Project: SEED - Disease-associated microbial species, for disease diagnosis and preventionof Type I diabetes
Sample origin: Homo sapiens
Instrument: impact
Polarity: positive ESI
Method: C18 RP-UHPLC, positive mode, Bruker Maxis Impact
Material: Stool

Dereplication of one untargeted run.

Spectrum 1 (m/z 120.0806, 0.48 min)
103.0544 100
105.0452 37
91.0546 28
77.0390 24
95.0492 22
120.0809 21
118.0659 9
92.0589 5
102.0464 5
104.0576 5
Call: The ion is C8H10N+. Possibly formed in the source.
Fragment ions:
120.0809 C8H10N+ (precursor)
103.0544 C8H7+
91.0546 C7H7+
77.0390 C6H5+

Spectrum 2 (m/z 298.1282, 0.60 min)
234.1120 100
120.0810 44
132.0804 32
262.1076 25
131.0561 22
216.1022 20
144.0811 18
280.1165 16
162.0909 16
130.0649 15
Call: Likely formula C14H19NO6 ([M+H]+, ion C14H20NO6+).
Candidates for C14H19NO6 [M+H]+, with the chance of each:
O=C(O)C(Cc1ccccc1)NCC1(O)OCC(O)C1O 0.28
O=CC(NC(Cc1ccccc1)C(=O)O)C(O)C(O)CO (in silico) 0.05
O=C(O)C(Cc1ccccc1)N=CC(O)C(O)C(O)CO (in silico) 0.03
something else 0.64
Fragment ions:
280.1165 C14H18NO5+
262.1076 C14H16NO4+
234.1120 C13H16NO3+
216.1022 C13H14NO2+
162.0909 C10H12NO+
144.0811 C10H10N+
132.0804 C9H10N+
130.0649 C9H8N+
120.0810 C8H10N+

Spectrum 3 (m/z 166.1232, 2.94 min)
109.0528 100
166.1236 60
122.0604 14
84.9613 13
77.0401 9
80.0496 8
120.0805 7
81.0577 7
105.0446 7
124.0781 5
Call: The ion is C10H16NO+.
Fragment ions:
166.1236 C10H16NO+ (precursor)
122.0604 C7H8NO+
120.0805 C8H10N+
80.0496 C5H6N+
77.0401 C6H5+

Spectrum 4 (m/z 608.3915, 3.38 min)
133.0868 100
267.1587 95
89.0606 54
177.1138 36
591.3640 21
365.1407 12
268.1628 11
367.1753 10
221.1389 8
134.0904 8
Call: The ion is C26H58NO14+.
Fragment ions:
591.3640 C26H55O14+
267.1587 C15H23O4+
221.1389 C10H21O5+
133.0868 C6H13O3+
89.0606 C4H9O2+

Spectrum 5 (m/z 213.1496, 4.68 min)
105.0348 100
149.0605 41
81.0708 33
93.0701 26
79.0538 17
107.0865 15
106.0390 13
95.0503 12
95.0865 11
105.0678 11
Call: The ion is C12H21O3+.
Fragment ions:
107.0865 C8H11+
105.0678 C8H9+
105.0348 C7H5O+
95.0865 C7H11+
95.0503 C6H7O+
93.0701 C7H9+
81.0708 C6H9+
79.0538 C6H7+

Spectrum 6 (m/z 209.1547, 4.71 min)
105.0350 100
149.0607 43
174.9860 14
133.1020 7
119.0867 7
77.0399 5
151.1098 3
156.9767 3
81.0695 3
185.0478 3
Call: The ion is C13H21O2+.
Fragment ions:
133.1020 C10H13+
119.0867 C9H11+
105.0350 C7H5O+
77.0399 C6H5+

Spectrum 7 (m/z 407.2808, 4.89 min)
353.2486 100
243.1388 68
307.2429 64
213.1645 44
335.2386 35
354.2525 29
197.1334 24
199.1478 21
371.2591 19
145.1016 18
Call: 3-alpha-7-beta-12-keto, C24H38O5, [M+H]+, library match (level 2). SMILES C(C)(CCC(=O)O)C1CCC2C3C(O)CC4CC(O)CCC4(C)C3CC(=O)C12C.
Fragment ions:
371.2591 C24H35O3+
353.2486 C24H33O2+
335.2386 C24H31O+
307.2429 C23H31+
213.1645 C16H21+
199.1478 C15H19+
197.1334 C15H17+
145.1016 C11H13+

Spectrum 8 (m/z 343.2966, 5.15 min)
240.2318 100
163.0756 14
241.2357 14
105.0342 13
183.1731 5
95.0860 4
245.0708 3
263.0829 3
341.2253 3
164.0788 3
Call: The ion is C19H39N2O3+.
Fragment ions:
240.2318 C15H30NO+
183.1731 C12H23O+
163.0756 C10H11O2+
105.0342 C7H5O+
95.0860 C7H11+

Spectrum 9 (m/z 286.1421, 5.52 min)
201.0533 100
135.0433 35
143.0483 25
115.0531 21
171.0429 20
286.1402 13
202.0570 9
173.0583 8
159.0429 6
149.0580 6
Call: Tentative: Piperine (C17H19NO3, [M+H]+), O=C(C=CC=Cc1ccc2c(c1)OCO2)N1CCCCC1, or a close isomer.
Fragment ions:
286.1402 C17H20NO3+ (precursor)
201.0533 C12H9O3+
173.0583 C11H9O2+
171.0429 C11H7O2+
159.0429 C10H7O2+
143.0483 C10H7O+
135.0433 C8H7O2+
115.0531 C9H7+

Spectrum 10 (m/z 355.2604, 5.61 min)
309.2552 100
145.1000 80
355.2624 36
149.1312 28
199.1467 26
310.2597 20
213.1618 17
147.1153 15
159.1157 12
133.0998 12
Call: The ion is C24H35O2+. Likely class: Steroids and steroid derivatives.
Fragment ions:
355.2624 C24H35O2+ (precursor)
309.2552 C23H33+
213.1618 C16H21+
199.1467 C15H19+
159.1157 C12H15+
149.1312 C11H17+
147.1153 C11H15+
145.1000 C11H13+
133.0998 C10H13+

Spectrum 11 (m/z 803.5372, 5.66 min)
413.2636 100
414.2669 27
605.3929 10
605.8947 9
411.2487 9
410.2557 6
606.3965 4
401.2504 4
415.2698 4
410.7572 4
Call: The ion is C48H76NaO8+.

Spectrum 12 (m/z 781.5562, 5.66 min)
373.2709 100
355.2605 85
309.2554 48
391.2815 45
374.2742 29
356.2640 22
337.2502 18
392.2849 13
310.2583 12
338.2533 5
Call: The ion is C48H77O8+.
Fragment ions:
391.2815 C24H39O4+
373.2709 C24H37O3+
355.2605 C24H35O2+
337.2502 C24H33O+
309.2554 C23H33+

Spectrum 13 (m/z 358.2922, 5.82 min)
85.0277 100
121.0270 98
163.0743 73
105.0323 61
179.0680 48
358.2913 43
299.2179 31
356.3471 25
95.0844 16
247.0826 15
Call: The ion is C20H40NO4+.
Fragment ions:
358.2913 C20H40NO4+ (precursor)
299.2179 C17H31O4+
163.0743 C10H11O2+
121.0270 C7H5O2+
105.0323 C7H5O+
95.0844 C7H11+
85.0277 C4H5O2+

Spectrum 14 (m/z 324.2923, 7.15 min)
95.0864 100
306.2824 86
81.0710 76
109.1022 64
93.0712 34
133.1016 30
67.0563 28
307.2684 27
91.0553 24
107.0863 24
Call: The ion is C20H38NO2+.
Fragment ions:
133.1016 C10H13+
109.1022 C8H13+
107.0863 C8H11+
95.0864 C7H11+
93.0712 C7H9+
91.0553 C7H7+
81.0710 C6H9+

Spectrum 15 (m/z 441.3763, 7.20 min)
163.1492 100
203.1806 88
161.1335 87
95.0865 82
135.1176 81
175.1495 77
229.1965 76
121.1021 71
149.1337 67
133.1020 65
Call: Soyaspongenol C, C30H48O2, [M+H]+, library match (level 2). SMILES CC1(C)C=CC2(C)CCC3(C)C(=CCC4C5(C)CCC(O)C(C)(CO)C5CCC43C)C2C1.
Fragment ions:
229.1965 C17H25+
203.1806 C15H23+
175.1495 C13H19+
163.1492 C12H19+
161.1335 C12H17+
149.1337 C11H17+
135.1176 C10H15+
133.1020 C10H13+
121.1021 C9H13+
95.0865 C7H11+

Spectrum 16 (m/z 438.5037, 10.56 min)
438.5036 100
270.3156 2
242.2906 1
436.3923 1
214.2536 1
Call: The ion is C30H64N+.
Candidates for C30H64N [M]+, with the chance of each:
dodecyl-hexadecyl-dimethylazanium, CCCCCCCCCCCCCCCC[N+](C)(C)CCCCCCCCCCCC 0.25
something else 0.75
Fragment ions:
438.5036 C30H64N+ (precursor)
270.3156 C18H40N+
214.2536 C14H32N+
